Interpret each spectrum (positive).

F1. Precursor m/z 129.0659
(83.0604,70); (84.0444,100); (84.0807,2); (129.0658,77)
The ion is C5H9N2O2+. Class: Carboxylic acids and derivatives. Eluted at 39 s. Energy setting: 30.
Assigned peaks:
  m/z 83.0604 C4H7N2+ (CH2O2 lost)
  m/z 84.0444 C4H6NO+ (CH3NO lost)
  m/z 129.0658 C5H9N2O2+ (precursor)

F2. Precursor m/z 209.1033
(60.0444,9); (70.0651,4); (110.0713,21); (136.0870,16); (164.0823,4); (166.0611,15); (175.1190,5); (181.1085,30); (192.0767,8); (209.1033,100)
The ion is C9H13N4O2+. Class: Carboxylic acids and derivatives. Eluted at 39 s. Energy setting: 30.
Assigned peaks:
  m/z 60.0444 C2H6NO+
  m/z 70.0651 C4H8N+
  m/z 110.0713 C5H8N3+ (C4H5NO2 lost)
  m/z 136.0870 C7H10N3+ (C2H3NO2 lost)
  m/z 164.0823 C8H10N3O+ (CH3NO lost)
  m/z 166.0611 C7H8N3O2+ (C2H5N lost)
  m/z 181.1085 C8H13N4O+ (CO lost)
  m/z 192.0767 C9H10N3O2+ (NH3 lost)
  m/z 209.1033 C9H13N4O2+ (precursor)

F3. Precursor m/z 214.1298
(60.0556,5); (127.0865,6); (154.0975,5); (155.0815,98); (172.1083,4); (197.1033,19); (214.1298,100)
C8H16N5O2+; most likely C8H15N5O2 as [M+H]+. No structure assigned. Class: Carboxylic acids and derivatives. Eluted at 39 s. Energy setting: 30.
Assigned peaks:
  m/z 127.0865 C6H11N2O+ (C2H5N3O lost)
  m/z 154.0975 C7H12N3O+ (CH4N2O lost)
  m/z 155.0815 C7H11N2O2+ (CH5N3 lost)
  m/z 197.1033 C8H13N4O2+ (NH3 lost)
  m/z 214.1298 C8H16N5O2+ (precursor)
Possible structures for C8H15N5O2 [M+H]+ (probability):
  2-[3-[(2S)-3,6-dioxopiperazin-2-yl]propyl]guanidine, NC(N)=NCCCC1NC(=O)CNC1=O: 0.43
  CC1(C)C(=O)NC(=O)N1CCN=C(N)N: 0.03
  CN1C(=O)CNC(=O)C1CCN=C(N)N (in silico): 0.03
  none of these: 0.51

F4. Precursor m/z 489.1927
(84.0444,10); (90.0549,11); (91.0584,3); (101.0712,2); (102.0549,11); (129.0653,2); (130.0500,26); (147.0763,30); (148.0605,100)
Level 4: C17H33N2O14+. Eluted at 40 s. Energy setting: 30.
Assigned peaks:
  m/z 84.0444 C4H6NO+
  m/z 90.0549 C3H8NO2+
  m/z 102.0549 C4H8NO2+
  m/z 130.0500 C5H8NO3+
  m/z 147.0763 C5H11N2O3+
  m/z 148.0605 C5H10NO4+

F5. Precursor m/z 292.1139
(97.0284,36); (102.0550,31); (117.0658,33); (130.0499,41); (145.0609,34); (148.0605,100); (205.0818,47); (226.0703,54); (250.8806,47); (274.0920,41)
C10H18N3O7+; most likely C10H17N3O7 as [M+H]+. No structure assigned. Eluted at 40 s. Energy setting: 30.
Assigned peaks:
  m/z 97.0284 C5H5O2+
  m/z 102.0550 C4H8NO2+
  m/z 117.0658 C4H9N2O2+
  m/z 130.0499 C5H8NO3+
  m/z 145.0609 C5H9N2O3+
  m/z 148.0605 C5H10NO4+
  m/z 205.0818 C7H13N2O5+ (C3H5NO2 lost)
Possible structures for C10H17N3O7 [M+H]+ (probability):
  Ser-Gly-Glu, NC(CO)C(=O)NCC(=O)NC(CCC(=O)O)C(=O)O: 0.48
  none of these: 0.52

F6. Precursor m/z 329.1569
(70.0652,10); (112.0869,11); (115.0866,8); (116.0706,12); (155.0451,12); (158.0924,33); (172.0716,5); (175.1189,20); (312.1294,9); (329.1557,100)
C12H21N6O5+; most likely C12H20N6O5 as [M+H]+. No structure assigned. Eluted at 40 s. Energy setting: 30.
Assigned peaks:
  m/z 70.0652 C4H8N+
  m/z 112.0869 C5H10N3+
  m/z 115.0866 C5H11N2O+
  m/z 116.0706 C5H10NO2+
  m/z 155.0451 C6H7N2O3+
  m/z 158.0924 C6H12N3O2+
  m/z 172.0716 C6H10N3O3+
  m/z 175.1189 C6H15N4O2+
  m/z 312.1294 C12H18N5O5+ (NH3 lost)
  m/z 329.1557 C12H21N6O5+ (precursor)

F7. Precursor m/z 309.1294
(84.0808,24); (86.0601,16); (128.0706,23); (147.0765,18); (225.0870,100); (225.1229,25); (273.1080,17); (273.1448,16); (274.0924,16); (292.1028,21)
C11H21N2O8+; most likely C11H20N2O8 as [M+H]+. No structure assigned. Class: Carboxylic acids and derivatives. Eluted at 41 s. Energy setting: 30.
Assigned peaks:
  m/z 84.0808 C5H10N+
  m/z 86.0601 C4H8NO+
  m/z 128.0706 C6H10NO2+
  m/z 147.0765 C5H11N2O3+
  m/z 225.0870 C10H13N2O4+ (CH8O4 lost)
  m/z 273.1080 C11H17N2O6+ (2 H2O lost)
  m/z 274.0924 C11H16NO7+ (H2O + NH3 lost)
  m/z 292.1028 C11H18NO8+ (NH3 lost)

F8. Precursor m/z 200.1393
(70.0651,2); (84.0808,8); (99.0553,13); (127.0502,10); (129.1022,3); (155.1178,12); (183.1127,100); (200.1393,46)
The ion is C9H18N3O2+. Eluted at 41 s. Energy setting: 30.
Assigned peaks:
  m/z 84.0808 C5H10N+
  m/z 99.0553 C4H7N2O+
  m/z 127.0502 C5H7N2O2+ (C4H11N lost)
  m/z 155.1178 C8H15N2O+ (CH3NO lost)
  m/z 183.1127 C9H15N2O2+ (NH3 lost)
  m/z 200.1393 C9H18N3O2+ (precursor)
Possible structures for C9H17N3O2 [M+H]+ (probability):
  3-(4-aminobutyl)-6-methylpiperazine-2,5-dione, CC1NC(=O)C(CCCCN)NC1=O: 0.42
  none of these: 0.58

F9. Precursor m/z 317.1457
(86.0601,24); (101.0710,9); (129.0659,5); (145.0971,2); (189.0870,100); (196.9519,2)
C12H21N4O6+; most likely C12H20N4O6 as [M+H]+. No structure assigned. Class: Carboxylic acids and derivatives. Eluted at 41 s. Energy setting: 30.
Assigned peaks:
  m/z 86.0601 C4H8NO+
  m/z 101.0710 C4H9N2O+
  m/z 129.0659 C5H9N2O2+
  m/z 189.0870 C7H13N2O4+
Possible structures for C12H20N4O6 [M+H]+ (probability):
  CC(NC(=O)CN)C(=O)N1CC(O)CC1C(=O)NCC(=O)O (in silico): 0.16
  none of these: 0.84

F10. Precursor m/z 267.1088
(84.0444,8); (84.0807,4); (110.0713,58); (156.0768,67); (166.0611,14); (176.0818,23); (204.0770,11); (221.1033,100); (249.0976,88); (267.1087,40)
The ion is C11H15N4O4+. Class: Carboxylic acids and derivatives. Eluted at 41 s. Energy setting: 30.
Assigned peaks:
  m/z 84.0444 C4H6NO+
  m/z 110.0713 C5H8N3+
  m/z 156.0768 C6H10N3O2+
  m/z 166.0611 C7H8N3O2+
  m/z 176.0818 C9H10N3O+ (C2H5NO3 lost)
  m/z 204.0770 C10H10N3O2+ (CH5NO2 lost)
  m/z 221.1033 C10H13N4O2+ (CH2O2 lost)
  m/z 249.0976 C11H13N4O3+ (H2O lost)
  m/z 267.1087 C11H15N4O4+ (precursor)
Possible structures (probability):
  O=C1CCC(C(=O)NC(Cc2cnc[nH]2)C(=O)O)N1 as [M+H]+: 0.06
  Glutamylhistidine, NC(CCC(=O)O)C(=O)NC(Cc1c[nH]cn1)C(=O)O as [M+H-H2O]+: 0.06
  none of these: 0.88

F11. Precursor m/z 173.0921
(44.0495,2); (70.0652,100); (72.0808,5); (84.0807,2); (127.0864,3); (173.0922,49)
The ion is C7H13N2O3+. Eluted at 41 s. Energy setting: 30.
Assigned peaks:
  m/z 70.0652 C4H8N+
  m/z 72.0808 C4H10N+
  m/z 173.0922 C7H13N2O3+ (precursor)

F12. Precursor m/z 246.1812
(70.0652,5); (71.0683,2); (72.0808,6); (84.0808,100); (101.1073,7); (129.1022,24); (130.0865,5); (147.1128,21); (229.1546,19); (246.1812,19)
C11H24N3O3+; most likely C11H23N3O3 as [M+H]+. No structure assigned. Class: Carboxylic acids and derivatives. Eluted at 42 s. Energy setting: 30.
Assigned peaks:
  m/z 70.0652 C4H8N+
  m/z 72.0808 C4H10N+
  m/z 84.0808 C5H10N+
  m/z 101.1073 C5H13N2+
  m/z 129.1022 C6H13N2O+
  m/z 130.0865 C6H12NO2+
  m/z 147.1128 C6H15N2O2+ (C5H9NO lost)
  m/z 229.1546 C11H21N2O3+ (NH3 lost)
  m/z 246.1812 C11H24N3O3+ (precursor)
Possible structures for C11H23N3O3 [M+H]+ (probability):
  Lysylvaline, CC(C)C(NC(=O)C(N)CCCCN)C(=O)O: 0.30
  Valyllysine, CC(C)C(N)C(=O)NC(CCCCN)C(=O)O: 0.05
  none of these: 0.65

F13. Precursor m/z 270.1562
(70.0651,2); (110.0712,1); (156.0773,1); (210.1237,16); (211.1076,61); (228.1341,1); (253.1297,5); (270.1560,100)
C11H20N5O3+; most likely C11H19N5O3 as [M+H]+. No structure assigned. Class: Carboxylic acids and derivatives. Eluted at 42 s. Energy setting: 30.
Assigned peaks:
  m/z 210.1237 C10H16N3O2+ (CH4N2O lost)
  m/z 211.1076 C10H15N2O3+ (CH5N3 lost)
  m/z 253.1297 C11H17N4O3+ (NH3 lost)
  m/z 270.1560 C11H20N5O3+ (precursor)

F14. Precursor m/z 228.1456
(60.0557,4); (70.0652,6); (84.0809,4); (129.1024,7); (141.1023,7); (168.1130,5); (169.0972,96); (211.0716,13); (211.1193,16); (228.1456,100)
C9H18N5O2+; most likely C9H17N5O2 as [M+H]+. No structure assigned. Class: Carboxylic acids and derivatives. Eluted at 43 s. Energy setting: 30.
Assigned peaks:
  m/z 70.0652 C4H8N+
  m/z 129.1024 C6H13N2O+ (C3H5N3O lost)
  m/z 141.1023 C7H13N2O+ (C2H5N3O lost)
  m/z 168.1130 C8H14N3O+ (CH4N2O lost)
  m/z 169.0972 C8H13N2O2+ (CH5N3 lost)
  m/z 211.1193 C9H15N4O2+ (NH3 lost)
  m/z 228.1456 C9H18N5O2+ (precursor)
Possible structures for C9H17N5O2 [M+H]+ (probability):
  CC1NC(=O)C(CCCNC(=N)N)NC1=O (in silico): 0.13
  none of these: 0.87

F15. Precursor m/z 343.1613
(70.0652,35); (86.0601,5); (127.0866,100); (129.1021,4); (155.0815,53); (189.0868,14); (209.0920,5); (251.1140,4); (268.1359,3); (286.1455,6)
C14H23N4O6+; most likely C14H22N4O6 as [M+H]+. No structure assigned. Eluted at 43 s. Energy setting: 30.
Assigned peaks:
  m/z 70.0652 C4H8N+
  m/z 86.0601 C4H8NO+
  m/z 127.0866 C6H11N2O+
  m/z 155.0815 C7H11N2O2+
  m/z 189.0868 C7H13N2O4+
  m/z 209.0920 C10H13N2O3+
Possible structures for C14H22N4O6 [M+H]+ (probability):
  NCC(=O)N1CCCC1C(=O)N1CC(O)CC1C(=O)NCC(=O)O (in silico): 0.20
  none of these: 0.80

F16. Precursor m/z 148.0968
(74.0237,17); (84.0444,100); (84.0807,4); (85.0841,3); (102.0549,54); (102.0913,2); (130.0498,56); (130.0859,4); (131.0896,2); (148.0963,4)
The ion is C6H14NO3+. Eluted at 44 s. Energy setting: 30.
Assigned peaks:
  m/z 74.0237 C2H4NO2+ (C4H10O lost)
  m/z 84.0444 C4H6NO+ (C2H8O2 lost)
  m/z 84.0807 C5H10N+ (CH2O2 + H2O lost)
  m/z 102.0549 C4H8NO2+ (C2H6O lost)
  m/z 148.0963 C6H14NO3+ (precursor)

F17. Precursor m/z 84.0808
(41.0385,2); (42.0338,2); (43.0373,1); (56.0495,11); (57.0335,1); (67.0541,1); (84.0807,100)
The ion is C5H10N+. Eluted at 53 s. Energy setting: 30.
Assigned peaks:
  m/z 41.0385 C3H5+ (C2H5N lost)
  m/z 42.0338 C2H4N+ (C3H6 lost)
  m/z 56.0495 C3H6N+ (C2H4 lost)
  m/z 67.0541 C5H7+ (NH3 lost)
  m/z 84.0807 C5H10N+ (precursor)
Possible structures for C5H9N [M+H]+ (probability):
  1-Piperideine, C1=NCCCC1: 0.05
  Pentanenitrile, CCCCC#N: 0.05
  none of these: 0.90

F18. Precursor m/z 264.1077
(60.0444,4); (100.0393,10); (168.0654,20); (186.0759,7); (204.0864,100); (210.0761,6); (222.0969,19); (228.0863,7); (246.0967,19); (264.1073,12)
The ion is C10H18NO7+. Eluted at 56 s. Energy setting: 30.
Assigned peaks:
  m/z 60.0444 C2H6NO+
  m/z 100.0393 C4H6NO2+
  m/z 168.0654 C8H10NO3+ (C2H8O4 lost)
  m/z 186.0759 C8H12NO4+ (C2H6O3 lost)
  m/z 204.0864 C8H14NO5+ (C2H4O2 lost)
  m/z 210.0761 C10H12NO4+ (3 H2O lost)
  m/z 222.0969 C8H16NO6+ (C2H2O lost)
  m/z 228.0863 C10H14NO5+ (2 H2O lost)
  m/z 246.0967 C10H16NO6+ (H2O lost)
  m/z 264.1073 C10H18NO7+ (precursor)

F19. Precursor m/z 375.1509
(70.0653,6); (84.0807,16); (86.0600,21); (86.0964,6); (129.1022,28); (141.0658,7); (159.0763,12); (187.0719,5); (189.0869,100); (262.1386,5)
Formula only (level 4): C14H22N4O8, [M+H]+. Eluted at 57 s. Energy setting: 30.
Assigned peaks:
  m/z 70.0653 C4H8N+
  m/z 84.0807 C5H10N+
  m/z 86.0600 C4H8NO+
  m/z 86.0964 C5H12N+
  m/z 129.1022 C6H13N2O+
  m/z 141.0658 C6H9N2O2+
  m/z 159.0763 C6H11N2O3+
  m/z 187.0719 C7H11N2O4+
  m/z 189.0869 C7H13N2O4+

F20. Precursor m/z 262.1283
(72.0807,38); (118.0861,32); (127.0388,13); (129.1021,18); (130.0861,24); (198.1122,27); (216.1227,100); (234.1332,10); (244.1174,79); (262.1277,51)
The ion is C11H20NO6+. Eluted at 57 s. Energy setting: 30.
Assigned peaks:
  m/z 72.0807 C4H10N+
  m/z 118.0861 C5H12NO2+
  m/z 127.0388 C6H7O3+
  m/z 130.0861 C6H12NO2+
  m/z 198.1122 C10H16NO3+ (CH2O2 + H2O lost)
  m/z 216.1227 C10H18NO4+ (CH2O2 lost)
  m/z 234.1332 C10H20NO5+ (CO lost)
  m/z 244.1174 C11H18NO5+ (H2O lost)
  m/z 262.1277 C11H20NO6+ (precursor)

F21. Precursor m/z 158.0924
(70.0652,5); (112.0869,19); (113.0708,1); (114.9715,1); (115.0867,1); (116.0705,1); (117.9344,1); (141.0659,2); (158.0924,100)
The ion is C6H12N3O2+. Class: Carboxylic acids and derivatives. Eluted at 59 s. Energy setting: 30.
Assigned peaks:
  m/z 70.0652 C4H8N+ (C2H4N2O2 lost)
  m/z 112.0869 C5H10N3+ (CH2O2 lost)
  m/z 113.0708 C5H9N2O+ (CH3NO lost)
  m/z 115.0867 C5H11N2O+ (HNCO lost)
  m/z 116.0705 C5H10NO2+ (CH2N2 lost)
  m/z 141.0659 C6H9N2O2+ (NH3 lost)
  m/z 158.0924 C6H12N3O2+ (precursor)

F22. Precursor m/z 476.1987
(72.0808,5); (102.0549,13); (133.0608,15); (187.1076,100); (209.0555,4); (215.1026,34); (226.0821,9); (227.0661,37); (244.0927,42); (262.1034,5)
C18H30N5O10+; most likely C18H29N5O10 as [M+H]+. No structure assigned. Class: Polypeptides. Eluted at 59 s. Energy setting: 30.
Assigned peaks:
  m/z 72.0808 C4H10N+
  m/z 102.0549 C4H8NO2+
  m/z 133.0608 C4H9N2O3+
  m/z 187.1076 C8H15N2O3+
  m/z 209.0555 C9H9N2O4+
  m/z 215.1026 C9H15N2O4+
  m/z 226.0821 C9H12N3O4+
  m/z 227.0661 C9H11N2O5+
  m/z 244.0927 C9H14N3O5+
  m/z 262.1034 C9H16N3O6+
Possible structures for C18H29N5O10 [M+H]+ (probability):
  CC(C)C(NC(=O)C(N)CC(=O)O)C(=O)NC(CCC(=O)O)C(=O)NC(CC(N)=O)C(=O)O (in silico): 0.20
  none of these: 0.80

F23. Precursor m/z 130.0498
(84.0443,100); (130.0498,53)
The ion is C5H8NO3+. Eluted at 60 s. Energy setting: 30.
Assigned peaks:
  m/z 84.0443 C4H6NO+ (CH2O2 lost)
  m/z 130.0498 C5H8NO3+ (precursor)

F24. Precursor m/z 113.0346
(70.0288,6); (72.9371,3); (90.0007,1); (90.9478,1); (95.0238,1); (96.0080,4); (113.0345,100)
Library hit: Uracil; C4H4N2O2; [M+H]+; O=c1cc[nH]c(=O)[nH]1. Eluted at 61 s. Energy setting: 30.
Assigned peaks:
  m/z 70.0288 C3H4NO+ (HNCO lost)
  m/z 95.0238 C4H3N2O+ (H2O lost)
  m/z 96.0080 C4H2NO2+ (NH3 lost)
  m/z 113.0345 C4H5N2O2+ (precursor)

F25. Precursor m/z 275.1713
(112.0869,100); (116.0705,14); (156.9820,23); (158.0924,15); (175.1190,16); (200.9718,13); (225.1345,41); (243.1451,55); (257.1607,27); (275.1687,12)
C11H23N4O4+; most likely C11H22N4O4 as [M+H]+. No structure assigned. Class: Carboxylic acids and derivatives. Eluted at 61 s. Energy setting: 30.
Assigned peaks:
  m/z 112.0869 C5H10N3+
  m/z 116.0705 C5H10NO2+
  m/z 158.0924 C6H12N3O2+
  m/z 175.1190 C6H15N4O2+
  m/z 225.1345 C10H17N4O2+ (CH6O2 lost)
  m/z 243.1451 C10H19N4O3+ (CH4O lost)
  m/z 257.1607 C11H21N4O3+ (H2O lost)
  m/z 275.1687 C11H23N4O4+ (precursor)

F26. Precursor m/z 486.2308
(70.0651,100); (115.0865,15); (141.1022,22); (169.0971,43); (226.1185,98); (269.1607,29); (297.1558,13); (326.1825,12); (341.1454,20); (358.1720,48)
C19H32N7O8+; most likely C19H31N7O8 as [M+H]+. No structure assigned. Class: Polypeptides. Eluted at 61 s. Energy setting: 30.
Assigned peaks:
  m/z 70.0651 C4H8N+
  m/z 115.0865 C5H11N2O+
  m/z 141.1022 C7H13N2O+
  m/z 169.0971 C8H13N2O2+
  m/z 226.1185 C10H16N3O3+
  m/z 269.1607 C12H21N4O3+
  m/z 297.1558 C13H21N4O4+
  m/z 326.1825 C14H24N5O4+
  m/z 341.1454 C14H21N4O6+
  m/z 358.1720 C14H24N5O6+
Possible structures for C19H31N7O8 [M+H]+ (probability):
  CC(N)C(=O)NCC(=O)N1CCCC1C(=O)NC(C)C(=O)NCC(=O)NC(CC(N)=O)C(=O)O (in silico): 0.11
  none of these: 0.89

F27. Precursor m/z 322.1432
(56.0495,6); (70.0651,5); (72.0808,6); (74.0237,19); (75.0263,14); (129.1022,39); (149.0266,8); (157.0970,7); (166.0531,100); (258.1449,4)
C12H24N3O5S+; most likely C12H23N3O5S as [M+H]+. No structure assigned. Class: Polypeptides. Eluted at 61 s. Energy setting: 30.
Assigned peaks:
  m/z 56.0495 C3H6N+
  m/z 70.0651 C4H8N+
  m/z 72.0808 C4H10N+
  m/z 74.0237 C2H4NO2+
  m/z 75.0263 C3H7S+
  m/z 129.1022 C6H13N2O+
  m/z 149.0266 C5H9O3S+
  m/z 157.0970 C7H13N2O2+
  m/z 166.0531 C5H12NO3S+
Possible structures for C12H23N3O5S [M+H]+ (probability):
  CC(C)C(NC(=O)CN)C(=O)NC(CCS(C)=O)C(=O)O (in silico): 0.11
  CC(C)C(N)C(=O)NCC(=O)NC(CCS(C)=O)C(=O)O (in silico): 0.03
  none of these: 0.86

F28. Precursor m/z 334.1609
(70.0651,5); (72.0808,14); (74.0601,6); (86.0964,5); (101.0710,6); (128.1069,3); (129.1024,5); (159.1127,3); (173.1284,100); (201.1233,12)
C13H24N3O7+; most likely C13H23N3O7 as [M+H]+. No structure assigned. Eluted at 62 s. Energy setting: 30.
Assigned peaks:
  m/z 70.0651 C4H8N+
  m/z 72.0808 C4H10N+
  m/z 74.0601 C3H8NO+
  m/z 86.0964 C5H12N+
  m/z 101.0710 C4H9N2O+
  m/z 129.1024 C6H13N2O+
  m/z 173.1284 C8H17N2O2+
  m/z 201.1233 C9H17N2O3+

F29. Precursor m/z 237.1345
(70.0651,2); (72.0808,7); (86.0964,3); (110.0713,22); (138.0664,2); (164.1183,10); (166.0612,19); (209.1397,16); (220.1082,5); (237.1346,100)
The ion is C11H17N4O2+. Eluted at 62 s. Energy setting: 30.
Assigned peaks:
  m/z 70.0651 C4H8N+
  m/z 72.0808 C4H10N+
  m/z 86.0964 C5H12N+
  m/z 110.0713 C5H8N3+
  m/z 138.0664 C6H8N3O+ (C5H9NO lost)
  m/z 164.1183 C9H14N3+ (C2H3NO2 lost)
  m/z 166.0612 C7H8N3O2+ (C4H9N lost)
  m/z 209.1397 C10H17N4O+ (CO lost)
  m/z 220.1082 C11H14N3O2+ (NH3 lost)
  m/z 237.1346 C11H17N4O2+ (precursor)

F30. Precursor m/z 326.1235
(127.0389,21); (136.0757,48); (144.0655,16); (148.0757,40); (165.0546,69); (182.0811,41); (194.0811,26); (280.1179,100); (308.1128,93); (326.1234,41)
The ion is C15H20NO7+. Class: Carboxylic acids and derivatives. Eluted at 62 s. Energy setting: 30.
Assigned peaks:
  m/z 127.0389 C6H7O3+
  m/z 136.0757 C8H10NO+
  m/z 144.0655 C6H10NO3+
  m/z 148.0757 C9H10NO+
  m/z 165.0546 C9H9O3+
  m/z 182.0811 C9H12NO3+
  m/z 194.0811 C10H12NO3+
  m/z 280.1179 C14H18NO5+ (CH2O2 lost)
  m/z 308.1128 C15H18NO6+ (H2O lost)
  m/z 326.1234 C15H20NO7+ (precursor)

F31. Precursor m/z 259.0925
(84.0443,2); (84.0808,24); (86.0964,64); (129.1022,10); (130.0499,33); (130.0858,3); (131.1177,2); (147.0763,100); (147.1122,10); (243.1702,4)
C10H15N2O6+; most likely C10H14N2O6 as [M+H]+. No structure assigned. Eluted at 62 s. Energy setting: 30.
Assigned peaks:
  m/z 84.0808 C5H10N+
  m/z 86.0964 C5H12N+
  m/z 129.1022 C6H13N2O+
  m/z 130.0499 C5H8NO3+
  m/z 147.0763 C5H11N2O3+
Possible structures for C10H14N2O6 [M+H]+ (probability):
  NC(=O)CCC(NC(=O)C=CCC(=O)O)C(=O)O (in silico): 0.16
  none of these: 0.84

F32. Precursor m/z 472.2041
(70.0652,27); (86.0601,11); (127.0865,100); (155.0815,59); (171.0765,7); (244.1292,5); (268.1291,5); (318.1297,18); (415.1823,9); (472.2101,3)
C19H30N5O9+; most likely C19H29N5O9 as [M+H]+. No structure assigned. Class: Polypeptides. Eluted at 63 s. Energy setting: 30.
Assigned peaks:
  m/z 70.0652 C4H8N+
  m/z 86.0601 C4H8NO+
  m/z 127.0865 C6H11N2O+
  m/z 155.0815 C7H11N2O2+
  m/z 171.0765 C7H11N2O3+
  m/z 244.1292 C10H18N3O4+
  m/z 268.1291 C12H18N3O4+
  m/z 318.1297 C12H20N3O7+
  m/z 415.1823 C17H27N4O8+ (C2H3NO lost)
Possible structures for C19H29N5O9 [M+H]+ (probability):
  NCC(=O)N1CCCC1C(=O)N1CC(O)CC1C(=O)NCC(=O)NC(CCC(=O)O)C(=O)O (in silico): 0.17
  none of these: 0.83

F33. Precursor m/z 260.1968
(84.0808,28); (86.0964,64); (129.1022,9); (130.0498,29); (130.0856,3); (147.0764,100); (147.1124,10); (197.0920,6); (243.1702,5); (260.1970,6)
C12H26N3O3+; most likely C12H25N3O3 as [M+H]+. No structure assigned. Class: Carboxylic acids and derivatives. Eluted at 63 s. Energy setting: 30.
Assigned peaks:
  m/z 84.0808 C5H10N+
  m/z 86.0964 C5H12N+
  m/z 129.1022 C6H13N2O+
  m/z 130.0498 C5H8NO3+
  m/z 147.0764 C5H11N2O3+
  m/z 147.1124 C6H15N2O2+
  m/z 243.1702 C12H23N2O3+ (NH3 lost)
  m/z 260.1970 C12H26N3O3+ (precursor)

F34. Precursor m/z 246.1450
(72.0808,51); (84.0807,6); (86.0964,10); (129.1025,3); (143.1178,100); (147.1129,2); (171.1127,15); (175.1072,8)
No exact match. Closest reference: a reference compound, CCCC(=O)NC(CCC(N)=O)C(=O)O ([M+H]+ 217.1183), shifted by +29.0265 (+CH3N). That gives C10H19N3O4 ([M+H]+). The link is tentative. Eluted at 63 s. Energy setting: 30.
Assigned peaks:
  m/z 72.0808 C4H10N+
  m/z 84.0807 C5H10N+
  m/z 129.1025 C6H13N2O+
  m/z 143.1178 C7H15N2O+
  m/z 171.1127 C8H15N2O2+ (C2H5NO2 lost)

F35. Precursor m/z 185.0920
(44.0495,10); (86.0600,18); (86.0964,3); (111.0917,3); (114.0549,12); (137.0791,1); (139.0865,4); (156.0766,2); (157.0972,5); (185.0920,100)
The ion is C8H13N2O3+. Class: Carboxylic acids and derivatives. Eluted at 64 s. Energy setting: 30.
Assigned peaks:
  m/z 44.0495 C2H6N+
  m/z 86.0600 C4H8NO+ (C4H5NO2 lost)
  m/z 86.0964 C5H12N+ (C3HNO3 lost)
  m/z 111.0917 C6H11N2+ (C2H2O3 lost)
  m/z 114.0549 C5H8NO2+ (C3H5NO lost)
  m/z 139.0865 C7H11N2O+ (CH2O2 lost)
  m/z 157.0972 C7H13N2O2+ (CO lost)
  m/z 185.0920 C8H13N2O3+ (precursor)
Possible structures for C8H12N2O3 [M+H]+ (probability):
  S,R,R-cyclo(Ala, OHPro), CC1N=C(O)C2CC(O)CN2C1=O: 0.16
  none of these: 0.84

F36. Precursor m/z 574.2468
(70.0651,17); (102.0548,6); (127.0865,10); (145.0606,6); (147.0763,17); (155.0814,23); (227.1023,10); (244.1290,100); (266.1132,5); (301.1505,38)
C22H36N7O11+; most likely C22H35N7O11 as [M+H]+. No structure assigned. Class: Polypeptides. Eluted at 64 s. Energy setting: 30.
Assigned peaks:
  m/z 70.0651 C4H8N+
  m/z 102.0548 C4H8NO2+
  m/z 127.0865 C6H11N2O+
  m/z 145.0606 C5H9N2O3+
  m/z 147.0763 C5H11N2O3+
  m/z 155.0814 C7H11N2O2+
  m/z 227.1023 C10H15N2O4+
  m/z 244.1290 C10H18N3O4+
  m/z 266.1132 C12H16N3O4+
  m/z 301.1505 C12H21N4O5+
Possible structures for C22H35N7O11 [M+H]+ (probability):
  NCC(=O)NC(CO)C(=O)NC(CCC(=O)O)C(=O)NCC(=O)N1CCCC1C(=O)NC(CCC(N)=O)C(=O)O (in silico): 0.10
  none of these: 0.90

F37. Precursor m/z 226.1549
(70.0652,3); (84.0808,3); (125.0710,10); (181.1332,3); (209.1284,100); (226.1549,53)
The ion is C11H20N3O2+. Class: Carboxylic acids and derivatives. Possibly formed in the source. Eluted at 65 s. Energy setting: 30.
Assigned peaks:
  m/z 125.0710 C6H9N2O+
  m/z 209.1284 C11H17N2O2+ (NH3 lost)
  m/z 226.1549 C11H20N3O2+ (precursor)

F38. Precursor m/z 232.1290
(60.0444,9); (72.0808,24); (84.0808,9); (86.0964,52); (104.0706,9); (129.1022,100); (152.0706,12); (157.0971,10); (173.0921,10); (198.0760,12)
C9H18N3O4+; most likely C9H17N3O4 as [M+H]+. No structure assigned. Class: Carboxylic acids and derivatives. Eluted at 65 s. Energy setting: 30.
Assigned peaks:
  m/z 60.0444 C2H6NO+
  m/z 72.0808 C4H10N+
  m/z 84.0808 C5H10N+
  m/z 86.0964 C5H12N+
  m/z 104.0706 C4H10NO2+
  m/z 129.1022 C6H13N2O+
  m/z 152.0706 C8H10NO2+ (CH8N2O2 lost)
  m/z 157.0971 C7H13N2O2+ (C2H5NO2 lost)
  m/z 173.0921 C7H13N2O3+ (C2H5NO lost)

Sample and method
Sample origin: Lacticaseibacillus casei
Instrument: Thermo Orbitrap Exploris 120
Method: positive ion mode, reversed phase
Genotype: wild type
Material: bacterial cells
Time: 2 hours
Medium: MRS
Dose: 1.5 mM
Treatment: hydrogen peroxide oxidative stress
Data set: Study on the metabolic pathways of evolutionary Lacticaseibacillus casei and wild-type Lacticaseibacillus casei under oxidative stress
